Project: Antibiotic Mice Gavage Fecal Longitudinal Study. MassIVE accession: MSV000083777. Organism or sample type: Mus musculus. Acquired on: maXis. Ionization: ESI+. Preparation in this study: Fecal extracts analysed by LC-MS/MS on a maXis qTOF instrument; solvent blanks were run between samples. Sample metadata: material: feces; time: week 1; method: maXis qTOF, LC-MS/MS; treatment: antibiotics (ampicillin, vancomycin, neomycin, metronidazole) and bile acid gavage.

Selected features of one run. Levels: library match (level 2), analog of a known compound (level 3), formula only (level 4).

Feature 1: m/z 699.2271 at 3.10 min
351.123 17
350.116 74
333.091 17
312.097 11
305.102 6
298.077 5
213.122 7
211.077 8
194.045 7 C9H8NO4+
193.049 13
192.048 60 C10H10NOS+
191.082 16 C10H11N2O2+
189.065 5 C10H9N2O2+
174.054 68 C10H8NO2+
164.055 7
160.044 52
107.068 5
106.066 100 C7H8N+
What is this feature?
The ion is C32H39N6O8S2+. Likely class: Lactams. Estimated probability 1.00.

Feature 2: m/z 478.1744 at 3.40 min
460.165 11 C19H20F2N9O3+ (loss of H2O)
333.096 10
301.120 9
268.081 14
245.093 25
234.127 15
221.073 11
218.097 12
217.098 90
216.114 94
189.072 39
174.054 21
162.055 31 C9H8NO2+
160.044 100
124.040 18
114.039 18
106.065 60
83.063 13
Best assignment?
Formula only (level 4): ion C19H22F2N9O4+; adduct uncertain.

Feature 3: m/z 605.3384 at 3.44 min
406.231 29
359.178 31
341.168 57
331.186 62 C15H27N2O6+
323.157 47 C11H23N4O7+
313.177 100 C15H25N2O5+
297.142 43
295.164 70 C15H23N2O4+
293.150 44 C15H21N2O4+
279.133 41 C14H19N2O4+
269.149 30 C13H21N2O4+
265.151 34 C9H21N4O5+
249.123 31 C13H17N2O3+
236.112 44 C9H18NO6+
229.154 64 C11H21N2O3+
218.104 33 C12H14N2O2+•
215.137 25
116.070 40 C5H10NO2+
Identity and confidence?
C27H49N4O11+; most likely C27H48N4O11 as [M+H]+. No structure assigned. Likely class: Carboxylic acids and derivatives. Estimated probability 0.90.

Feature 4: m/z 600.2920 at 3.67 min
600.293 15 C31H42N3O9+ precursor
546.268 27 C29H40NO9+ (loss of C2H2N2)
516.253 21
454.254 17 C22H36N3O7+ (loss of C9H6O2)
418.230 15 C19H34N2O8+•
400.231 32
382.213 22 C22H28N3O3+
370.210 29 C18H30N2O6+•
292.198 16
275.172 21
273.159 45 C16H21N2O2+
234.130 27
216.122 31 C10H18NO4+
204.100 77
198.114 19 C13H14N2+•
180.100 52
150.090 18 C9H12NO+
147.044 100 C9H7O2+
What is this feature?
C31H42N3O9+; most likely C31H41N3O9 as [M+H]+. No structure assigned. Estimated probability 0.91.
Chance of each structure for C31H41N3O9 [M+H]+: 15% O=C(C=Cc1ccc(O)cc1)NCCCN(CCCCNCC(=O)C(O)C(O)C(O)CO)C(=O)C=Cc1ccc(O)cc1 (in silico); 85% other

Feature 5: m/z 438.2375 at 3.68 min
323.089 5
292.200 19
277.189 7
276.169 3
275.173 8
256.060 8
221.129 6 C12H17N2O2+
206.117 13
205.104 8
204.101 54 C12H14NO2+
203.112 4
202.057 4
201.055 13
148.048 7
147.044 100 C9H7O2+
129.140 5
119.049 13 C8H7O+
110.072 4
Identity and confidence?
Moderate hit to Dicoumaroyl Spermidine, O=C(C=Cc1ccc(O)cc1)NCCCCNCCCNC(=O)C=Cc1ccc(O)cc1; C25H31N3O4 as [M+H]+. The formula is firmer than the structure. Class: Benzenoids > Benzene and substituted derivatives.

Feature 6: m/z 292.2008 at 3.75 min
205.101 5
204.102 18 C12H14NO2+ (loss of C4H12N2)
177.059 2
168.077 3
158.068 2
157.099 1
148.047 7
147.044 100 C9H7O2+ (loss of C7H19N3)
146.062 1
145.019 2
136.087 1
135.056 2
132.084 2
130.070 2
128.057 2
120.055 3
119.049 25 C8H7O+ (loss of C8H19N3O)
91.056 10
Annotation?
C16H26N3O2+; most likely C16H25N3O2 as [M+H]+. No structure assigned. Estimated probability 0.94.
Chance of each structure for C16H25N3O2 [M+H]+: 18% p-Coumaroyl spermidine, NCCCNCCCCNC(=O)C=Cc1ccc(O)cc1; 16% NCCCCNCCCNC(=O)C=Cc1ccc(O)cc1 (in silico); 66% other

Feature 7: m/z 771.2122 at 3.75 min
753.217 5
735.193 6 C37H35O16+ (loss of 2 H2O)
706.184 5
705.180 9 C36H33O15+ (loss of CH6O3)
651.177 7
615.148 5
427.098 4
409.094 5
391.083 5
385.086 4
369.116 10
367.081 7 C20H15O7+
337.066 5
283.058 5
249.076 4 C13H13O5+
208.069 10
207.065 100 C11H11O4+
175.039 8 C10H7O3+
Annotation?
The ion is C37H39O18+. Estimated probability 1.00.

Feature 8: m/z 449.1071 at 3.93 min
274.075 17
273.074 100 C15H13O5+ (loss of C6H8O6)
255.060 3
189.054 3
179.031 3
177.053 3
176.080 3
171.036 4
163.073 3
160.039 3
154.023 6
153.018 93 C7H5O4+
152.972 3
151.038 3
148.048 3
147.043 42 C9H7O2+
123.044 3
120.078 4
Identity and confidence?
The ion is C21H21O11+. Likely class: Flavonoids. Estimated probability 0.98.
